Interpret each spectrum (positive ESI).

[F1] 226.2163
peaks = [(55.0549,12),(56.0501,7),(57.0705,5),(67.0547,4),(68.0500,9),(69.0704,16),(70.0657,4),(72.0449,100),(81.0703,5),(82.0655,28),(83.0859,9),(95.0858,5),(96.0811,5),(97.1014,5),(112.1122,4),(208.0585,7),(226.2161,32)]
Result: Ion C14H28NO+, likely [M+H]+ of C14H27NO; structure open. Confidence 0.98. It comes off at 5.9 min.
Assigned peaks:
- 226.2161 C14H28NO+ (precursor)
- 112.1122 C7H14N+
- 97.1014 C7H13+
- 96.0811 C6H10N+
- 95.0858 C7H11+
- 83.0859 C6H11+
- 82.0655 C5H8N+
- 81.0703 C6H9+
- 72.0449 C3H6NO+
- 69.0704 C5H9+
- 68.0500 C4H6N+
- 67.0547 C5H7+
- 57.0705 C4H9+
- 56.0501 C3H6N+
- 55.0549 C4H7+
Candidates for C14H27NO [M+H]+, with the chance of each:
- CCCCCCCCCCCC=CC=NO (in silico), p=12%
- not listed, p=88%

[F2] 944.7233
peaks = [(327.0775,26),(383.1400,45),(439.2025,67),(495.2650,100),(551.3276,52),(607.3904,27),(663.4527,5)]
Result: Unknown. It comes off at 6.0 min.

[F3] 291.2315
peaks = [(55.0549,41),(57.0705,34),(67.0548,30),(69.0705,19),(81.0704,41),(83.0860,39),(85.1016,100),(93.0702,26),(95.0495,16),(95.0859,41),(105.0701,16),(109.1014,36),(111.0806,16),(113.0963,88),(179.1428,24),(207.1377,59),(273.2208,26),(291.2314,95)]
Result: Ion formula C19H31O2+; adduct and structure open. Confidence 1.00. It comes off at 5.7 min.
Assigned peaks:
- 291.2314 C19H31O2+ (precursor)
- 273.2208 C19H29O+ loss of H2O
- 207.1377 C13H19O2+ loss of C6H12
- 179.1428 C12H19O+
- 113.0963 C7H13O+
- 111.0806 C7H11O+
- 109.1014 C8H13+
- 105.0701 C8H9+
- 95.0859 C7H11+
- 95.0495 C6H7O+
- 93.0702 C7H9+
- 85.1016 C6H13+
- 83.0860 C6H11+
- 81.0704 C6H9+
- 69.0705 C5H9+
- 67.0548 C5H7+
- 57.0705 C4H9+
- 55.0549 C4H7+

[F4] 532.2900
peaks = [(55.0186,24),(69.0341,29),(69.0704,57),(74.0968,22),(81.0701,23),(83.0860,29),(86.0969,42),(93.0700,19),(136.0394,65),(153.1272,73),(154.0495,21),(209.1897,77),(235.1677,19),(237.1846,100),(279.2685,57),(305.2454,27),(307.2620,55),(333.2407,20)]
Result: Best formula C28H36F3N5O2 as [M+H]+; not identified further. It comes off at 5.7 min.
Assigned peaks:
- 333.2407 C19H32F3O+
- 307.2620 C18H33N3O+•
- 305.2454 C18H32F3+
- 279.2685 C19H35O+
- 237.1846 C15H25O2+
- 235.1677 C13H22F3+
- 209.1897 C14H25O+
- 154.0495 C5H6N4O2+•
- 153.1272 C10H17O+
- 136.0394 C7H6NO2+
- 93.0700 C7H9+
- 86.0969 C5H12N+
- 83.0860 C6H11+
- 81.0701 C6H9+
- 74.0968 C4H12N+
- 69.0704 C5H9+
- 69.0341 C4H5O+
- 55.0186 C3H3O+

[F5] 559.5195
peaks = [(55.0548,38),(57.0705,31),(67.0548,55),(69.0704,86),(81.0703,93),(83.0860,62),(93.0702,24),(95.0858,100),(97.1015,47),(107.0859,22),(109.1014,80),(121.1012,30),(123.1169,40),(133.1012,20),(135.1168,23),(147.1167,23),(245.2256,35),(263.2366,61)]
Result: Ion formula C36H67N2O2+; adduct and structure open. Confidence 0.95. It comes off at 5.8 min.
Assigned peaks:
- 263.2366 C18H31O+
- 147.1167 C11H15+
- 135.1168 C10H15+
- 133.1012 C10H13+
- 123.1169 C9H15+
- 121.1012 C9H13+
- 109.1014 C8H13+
- 107.0859 C8H11+
- 97.1015 C7H13+
- 95.0858 C7H11+
- 93.0702 C7H9+
- 83.0860 C6H11+
- 81.0703 C6H9+
- 69.0704 C5H9+
- 67.0548 C5H7+
- 57.0705 C4H9+
- 55.0548 C4H7+

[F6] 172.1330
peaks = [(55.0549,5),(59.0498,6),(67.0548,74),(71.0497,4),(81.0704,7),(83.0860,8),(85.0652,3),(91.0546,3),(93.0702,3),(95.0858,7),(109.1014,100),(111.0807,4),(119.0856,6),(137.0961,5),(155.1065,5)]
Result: Ion formula C9H18NO2+; adduct and structure open. Confidence 1.00. It comes off at 5.7 min.
Assigned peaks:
- 155.1065 C9H15O2+ loss of NH3
- 137.0961 C9H13O+ loss of H2O + NH3
- 119.0856 C9H11+ loss of 2 H2O + NH3
- 109.1014 C8H13+ loss of CH5NO2
- 95.0858 C7H11+ loss of C2H7NO2
- 83.0860 C6H11+ loss of C3H7NO2
- 81.0704 C6H9+ loss of C3H9NO2
- 67.0548 C5H7+
- 59.0498 C3H7O+
- 55.0549 C4H7+

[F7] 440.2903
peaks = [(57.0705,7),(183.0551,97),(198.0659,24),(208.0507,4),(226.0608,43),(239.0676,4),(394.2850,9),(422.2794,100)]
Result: Ion formula C26H38N3O3+; adduct and structure open. Likely class: Pyridines and derivatives. Confidence 0.94. It comes off at 6.1 min.
Assigned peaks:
- 422.2794 C26H36N3O2+ loss of H2O
- 394.2850 C25H36N3O+ loss of CH2O2
- 226.0608 C12H8N3O2+
- 198.0659 C11H8N3O+
- 183.0551 C11H7N2O+
- 57.0705 C4H9+

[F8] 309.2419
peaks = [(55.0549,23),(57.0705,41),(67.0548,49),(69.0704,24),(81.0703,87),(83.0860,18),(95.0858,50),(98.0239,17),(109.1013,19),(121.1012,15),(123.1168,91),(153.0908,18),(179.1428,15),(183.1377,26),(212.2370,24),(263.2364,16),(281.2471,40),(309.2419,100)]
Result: Level 3: related to the [M+H-2H2O]+ ion of 8-hydroxy-8-(3-octyloxiran-2-yl)octanoic acid, CCCCCCCCC1OC1C(O)CCCCCCC(=O)O, with +CH2O (+30.0106 Da). Ion formula C19H33O3+. The formula is firmer than the structure. It comes off at 5.9 min.
Assigned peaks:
- 309.2419 C19H33O3+ (precursor)
- 263.2364 C18H31O+ loss of CH2O2
- 179.1428 C12H19O+
- 153.0908 C9H13O2+
- 123.1168 C9H15+
- 121.1012 C9H13+
- 109.1013 C8H13+
- 95.0858 C7H11+
- 83.0860 C6H11+
- 81.0703 C6H9+
- 69.0704 C5H9+
- 67.0548 C5H7+
- 57.0705 C4H9+
- 55.0549 C4H7+

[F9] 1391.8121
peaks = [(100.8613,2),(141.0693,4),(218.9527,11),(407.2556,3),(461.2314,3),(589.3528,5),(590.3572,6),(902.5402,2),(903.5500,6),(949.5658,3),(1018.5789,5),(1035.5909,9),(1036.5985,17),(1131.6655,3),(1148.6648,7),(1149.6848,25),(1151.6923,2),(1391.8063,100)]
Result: Not annotated. It comes off at 5.9 min.

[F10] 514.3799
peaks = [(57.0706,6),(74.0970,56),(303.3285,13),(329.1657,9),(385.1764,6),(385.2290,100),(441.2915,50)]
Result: Not annotated. It comes off at 6.1 min.

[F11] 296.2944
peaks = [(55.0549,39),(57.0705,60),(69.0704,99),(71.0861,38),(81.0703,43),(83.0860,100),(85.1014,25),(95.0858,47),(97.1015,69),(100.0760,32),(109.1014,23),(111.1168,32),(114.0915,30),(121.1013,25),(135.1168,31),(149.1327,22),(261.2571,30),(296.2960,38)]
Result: Ion formula C19H38NO+; adduct and structure open. Likely class: Fatty Acyls. Confidence 1.00. It comes off at 6.0 min.
Assigned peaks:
- 296.2960 C19H38NO+ (precursor)
- 261.2571 C19H33+ loss of H2O + NH3
- 149.1327 C11H17+
- 135.1168 C10H15+
- 121.1013 C9H13+
- 114.0915 C6H12NO+
- 111.1168 C8H15+
- 109.1014 C8H13+
- 100.0760 C5H10NO+
- 97.1015 C7H13+
- 95.0858 C7H11+
- 85.1014 C6H13+
- 83.0860 C6H11+
- 81.0703 C6H9+
- 71.0861 C5H11+
- 69.0704 C5H9+
- 57.0705 C4H9+
- 55.0549 C4H7+

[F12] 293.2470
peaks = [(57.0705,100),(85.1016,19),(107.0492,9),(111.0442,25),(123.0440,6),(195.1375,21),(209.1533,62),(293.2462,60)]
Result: Ion C19H33O2+, likely [M+H]+ of C19H32O2; structure open. Confidence 0.99. It comes off at 5.9 min.
Assigned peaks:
- 293.2462 C19H33O2+ (precursor)
- 209.1533 C13H21O2+ loss of C6H12
- 195.1375 C12H19O2+ loss of C7H14
- 123.0440 C7H7O2+
- 111.0442 C6H7O2+
- 107.0492 C7H7O+
- 85.1016 C6H13+
- 57.0705 C4H9+
Candidates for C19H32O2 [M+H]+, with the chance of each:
- 2-hexyl-5-heptylresorcinol, CCCCCCCc1cc(O)c(CCCCCC)c(O)c1, p=30%
- CCCCCCCc1c(O)cc(CCCC(C)C)cc1O (in silico), p=7%
- not listed, p=63%

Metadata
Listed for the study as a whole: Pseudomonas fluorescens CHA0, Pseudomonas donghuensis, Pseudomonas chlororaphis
Instrument: Q Exactive HF
Preparation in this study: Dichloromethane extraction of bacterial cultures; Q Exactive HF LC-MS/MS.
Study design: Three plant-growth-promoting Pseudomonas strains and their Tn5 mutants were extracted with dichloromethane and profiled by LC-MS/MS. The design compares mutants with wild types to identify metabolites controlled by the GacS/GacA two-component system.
Run details: extract: dichloromethane
Study: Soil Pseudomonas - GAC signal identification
